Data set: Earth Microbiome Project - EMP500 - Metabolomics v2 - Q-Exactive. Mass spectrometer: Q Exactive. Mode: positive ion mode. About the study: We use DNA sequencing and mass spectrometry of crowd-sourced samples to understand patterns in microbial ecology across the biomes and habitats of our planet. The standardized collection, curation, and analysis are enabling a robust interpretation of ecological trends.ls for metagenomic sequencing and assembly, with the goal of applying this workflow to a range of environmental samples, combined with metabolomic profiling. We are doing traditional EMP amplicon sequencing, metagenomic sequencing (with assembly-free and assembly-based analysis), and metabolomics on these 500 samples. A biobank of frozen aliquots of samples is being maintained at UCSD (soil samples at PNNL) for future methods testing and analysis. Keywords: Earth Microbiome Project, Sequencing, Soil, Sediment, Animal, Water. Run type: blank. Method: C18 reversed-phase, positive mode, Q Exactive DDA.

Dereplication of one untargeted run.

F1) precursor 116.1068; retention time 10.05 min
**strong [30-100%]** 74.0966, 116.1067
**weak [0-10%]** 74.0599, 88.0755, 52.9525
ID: Ion formula C6H14NO+; adduct and structure open. (p = 1.00).
Peak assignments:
116.1067 C6H14NO+ precursor
88.0755 C4H10NO+ (loss of C2H4)
74.0966 C4H12N+ (loss of C2H2O)
74.0599 C3H8NO+ (loss of C3H6)

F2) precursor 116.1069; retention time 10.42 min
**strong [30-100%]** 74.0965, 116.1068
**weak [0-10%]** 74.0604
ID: Ion formula C6H14NO+; adduct and structure open. (p = 0.99).
Peak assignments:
116.1068 C6H14NO+ precursor
74.0965 C4H12N+ (loss of C2H2O)
74.0604 C3H8NO+ (loss of C3H6)

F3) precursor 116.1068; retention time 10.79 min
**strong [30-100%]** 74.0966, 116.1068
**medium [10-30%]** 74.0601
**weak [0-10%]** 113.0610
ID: Ion formula C6H14NO+; adduct and structure open. (p = 1.00).
Peak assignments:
116.1068 C6H14NO+ precursor
74.0966 C4H12N+ (loss of C2H2O)
74.0601 C3H8NO+ (loss of C3H6)

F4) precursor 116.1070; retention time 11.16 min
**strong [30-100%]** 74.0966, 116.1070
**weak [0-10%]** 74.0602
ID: Ion formula C6H14NO+; adduct and structure open. (p = 1.00).
Peak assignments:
116.1070 C6H14NO+ precursor
74.0966 C4H12N+ (loss of C2H2O)
74.0602 C3H8NO+ (loss of C3H6)

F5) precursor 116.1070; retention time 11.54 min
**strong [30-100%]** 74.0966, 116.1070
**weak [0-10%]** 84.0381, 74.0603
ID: Ion formula C6H14NO+; adduct and structure open. (p = 0.99).
Peak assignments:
116.1070 C6H14NO+ precursor
74.0966 C4H12N+ (loss of C2H2O)
74.0603 C3H8NO+ (loss of C3H6)
